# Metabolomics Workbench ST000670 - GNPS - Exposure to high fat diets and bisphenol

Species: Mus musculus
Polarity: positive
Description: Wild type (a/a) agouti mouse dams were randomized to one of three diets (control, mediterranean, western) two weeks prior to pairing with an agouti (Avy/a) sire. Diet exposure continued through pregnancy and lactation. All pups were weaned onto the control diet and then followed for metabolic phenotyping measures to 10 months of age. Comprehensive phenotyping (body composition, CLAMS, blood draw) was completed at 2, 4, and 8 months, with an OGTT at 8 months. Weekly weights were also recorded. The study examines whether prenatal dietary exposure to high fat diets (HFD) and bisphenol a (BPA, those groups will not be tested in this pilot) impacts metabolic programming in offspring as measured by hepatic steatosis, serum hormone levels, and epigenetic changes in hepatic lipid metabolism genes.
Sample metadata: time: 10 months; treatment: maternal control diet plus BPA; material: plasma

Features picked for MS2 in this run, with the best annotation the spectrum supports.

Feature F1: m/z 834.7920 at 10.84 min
147.1161 12 / 161.1317 13 /
243.2112 14 / 259.2412 12 /
369.3507 341 C27H45+ / 535.5079 11 /
537.5236 999 C35H69O3+ / 547.4681 12 /
561.5231 715 C37H69O3+ / 563.5358 16 /
565.5522 10 / 575.5009 209 /
589.5524 26 / 692.6341 25 /
817.7642 98 C53H101O5+ (NH3 lost) / 834.7902 698 C53H104NO5+ precursor
C53H104NO5+; most likely C53H100O5 as [M+NH4]+. No structure assigned. Likely class: Glycerolipids. (p = 0.92)

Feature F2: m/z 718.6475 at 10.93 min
135.1159 17 / 147.1164 21 /
149.1314 11 / 161.1313 27 /
175.1476 18 / 189.1631 11 /
203.1779 11 / 215.1774 11 /
243.2093 23 / 257.2259 15 /
287.2723 12 / 369.3513 511 C27H45+ /
397.3832 999 C29H49+ / 478.3889 16 /
515.4131 10 / 685.5858 174 /
701.6227 21 / 718.6473 425 C49H84NO2+ precursor
[M+NH4]+ of CE 22:4, C49H80O2 (rule-based lipid annotation).

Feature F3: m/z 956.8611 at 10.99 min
263.2369 5 / 599.5035 148 C39H67O4+ /
601.5180 22 C39H69O4+ / 627.5338 10 /
629.5494 16 C41H73O4+ / 631.5651 16 C41H75O4+ /
633.5814 9 / 657.5815 43 C43H77O4+ /
659.5977 275 C43H79O4+ / 661.6120 9 /
871.7719 8 / 921.8251 7 /
939.8382 87 C61H111O6+ (NH3 lost) / 950.8188 32 /
953.7963 6 / 956.8633 999 C61H114NO6+ precursor
Level 3: TG 58:4 | C61H110O6 | [M+NH4]+.

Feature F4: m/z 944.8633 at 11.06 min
263.2365 5 / 369.3519 9 C27H45+ /
573.4860 5 / 575.5023 19 C37H67O4+ /
601.5179 193 C39H69O4+ / 603.5333 6 /
617.5499 8 / 629.5483 7 /
631.5650 6 / 645.5806 185 C42H77O4+ /
647.5958 204 C42H79O4+ / 671.5967 23 C44H79O4+ /
673.6117 6 / 927.8333 29 C60H111O6+ (NH3 lost) /
941.8370 7 / 944.8632 999 C60H114NO6+ precursor
triacylglycerol; TG 57:3; C60H110O6; [M+NH4]+.

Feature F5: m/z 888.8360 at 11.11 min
561.5218 27 / 563.5358 10 /
565.5543 183 C37H73O3+ / 573.4858 26 /
575.4990 42 C37H67O4+ / 587.5350 21 /
589.5546 768 C39H73O3+ / 591.5697 954 C39H75O3+ /
593.5839 96 C39H77O3+ / 601.5175 196 /
603.5311 17 / 615.5696 88 C41H75O3+ /
617.5854 52 C41H77O3+ / 845.7992 11 /
862.8166 111 C55H108NO5+ (C2H2 lost) / 871.8086 230 C57H107O5+ (NH3 lost) /
888.8354 999 C57H110NO5+ precursor
The ion is C57H110NO5+. Likely class: Glycerolipids. (p = 0.99)

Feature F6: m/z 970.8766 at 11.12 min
263.2374 6 / 589.5549 53 C39H73O3+ /
591.5686 82 C39H75O3+ / 593.5828 8 /
599.5014 168 C39H67O4+ / 601.5157 30 C39H69O4+ /
615.5663 9 / 617.5818 5 /
671.5927 19 C44H79O4+ / 673.6119 285 C44H81O4+ /
675.6271 12 C44H83O4+ / 871.8052 15 C57H107O5+ (C5H9NO lost) /
888.8351 65 C57H110NO5+ (C5H6O lost) / 935.8379 6 /
953.8521 83 C62H113O6+ (NH3 lost) / 970.8775 999 C62H116NO6+ precursor
The ion is C62H116NO6+. Likely class: Glycerolipids. (p = 0.99)

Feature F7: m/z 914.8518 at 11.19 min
478.3878 140 C29H52NO4+ / 565.5530 76 C37H73O3+ /
575.5016 19 / 591.5704 16 /
593.5843 181 C39H77O3+ / 599.5022 124 /
601.5180 40 C39H69O4+ / 613.5536 16 /
615.5679 59 C41H75O3+ / 615.6339 7 /
617.5847 638 C41H77O3+ / 619.6001 75 C41H79O3+ /
627.5336 12 / 629.5458 13 /
641.5868 97 C43H77O3+ / 645.6184 8 /
897.8245 248 C59H109O5+ (NH3 lost) / 911.9079 8 /
914.8500 999 C59H112NO5+ precursor
The ion is C59H112NO5+. Likely class: Glycerolipids. (p = 0.93)

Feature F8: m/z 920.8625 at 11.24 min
549.4821 12 / 563.5006 11 C36H67O4+ /
575.5745 7 / 577.5157 160 C37H69O4+ /
579.5341 8 / 591.5331 21 C38H71O4+ /
593.5421 6 / 599.5040 8 /
600.5034 10 / 601.5197 7 /
602.5177 18 / 605.5481 21 C39H73O4+ /
607.5627 18 C39H75O4+ / 619.5619 27 C40H75O4+ /
621.5783 187 C40H77O4+ / 633.5839 15 C41H77O4+ /
647.5940 175 C42H79O4+ / 649.6057 20 /
661.6039 9 / 661.6284 5 /
675.6378 8 / 882.7559 9 /
894.8463 31 C56H112NO6+ (C2H2 lost) / 899.8002 214 /
903.8284 6 / 920.8581 999 C58H114NO6+ precursor
triacylglycerol; TG 55:1; C58H110O6; [M+NH4]+. Sum composition; the individual chains are not resolved.

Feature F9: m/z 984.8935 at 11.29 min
263.2333 9 / 561.5235 8 /
563.5367 8 / 575.5002 124 C37H67O4+ /
589.5540 107 C39H73O3+ / 591.5691 286 C39H75O3+ /
593.5847 674 C39H77O3+ / 599.5020 165 C39H67O4+ /
603.5317 74 C39H71O4+ / 617.5847 383 C41H77O3+ /
619.6016 13 / 663.6367 9 /
685.6103 18 / 687.6269 246 C45H83O4+ /
689.6462 13 / 869.7867 8 /
873.8197 38 C57H109O5+ / 890.8488 225 C57H112NO5+ (C6H6O lost) /
949.8633 11 / 967.8679 62 C63H115O6+ (NH3 lost) /
984.8926 999 C63H118NO6+ precursor
The ion is C63H118NO6+. Likely class: Glycerolipids. (p = 1.00)

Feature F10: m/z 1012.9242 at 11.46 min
599.5018 121 C39H67O4+ / 601.5163 33 C39H69O4+ /
627.5306 13 / 629.5500 8 /
685.6115 10 / 687.6237 10 /
689.6414 6 / 713.6412 52 C47H85O4+ /
715.6577 260 C47H87O4+ / 717.6731 10 /
965.8472 388 / 977.8842 9 /
995.8978 79 C65H119O6+ (NH3 lost) / 1009.6730 5 /
1012.9254 999 C65H122NO6+ precursor
[M+NH4]+ of TG 62:4, C65H118O6 (rule-based lipid annotation).

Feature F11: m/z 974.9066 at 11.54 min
263.2346 5 / 565.5530 7 C37H73O3+ /
575.5016 93 C37H67O4+ / 577.5184 30 C37H69O4+ /
589.5172 7 C38H69O4+ / 591.5691 24 C39H75O3+ /
593.5849 148 C39H77O3+ / 603.5337 116 C39H71O4+ /
605.5471 14 C39H73O4+ / 617.5475 10 C40H73O4+ /
619.5999 128 C41H79O3+ / 631.5632 16 C41H75O4+ /
645.5816 14 C42H77O4+ / 647.6111 5 /
659.5973 7 C43H79O4+ / 673.6106 36 C44H81O4+ /
675.6271 146 C44H83O4+ / 677.6411 141 C44H85O4+ /
687.6290 9 C45H83O4+ / 701.6430 88 C46H85O4+ /
703.6587 5 / 875.8378 18 C57H111O5+ (C5H9NO lost) /
892.8528 110 C61H112O3+• / 957.8813 10 C62H117O6+ (NH3 lost) /
971.7859 5 / 974.9095 999 C62H120NO6+ precursor
Lipid: TG 59:2 (C62H116O6, [M+NH4]+).

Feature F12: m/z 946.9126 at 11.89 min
561.5181 14 / 575.5007 29 /
577.5152 40 C37H69O4+ / 589.5549 25 /
591.5674 8 / 603.5319 88 /
605.5477 15 / 617.5837 63 C41H77O3+ /
619.6002 89 C41H79O3+ / 621.6161 24 /
631.5604 48 / 645.6158 157 C43H81O3+ /
647.6304 796 C43H83O3+ / 649.6469 481 C43H85O3+ /
659.5925 12 / 673.6463 307 C45H85O3+ /
675.6625 24 / 925.8515 543 /
929.8862 127 C61H117O5+ (NH3 lost) / 946.9117 999 C61H120NO5+ precursor
Best ion formula, uncertain: C61H120NO5+.
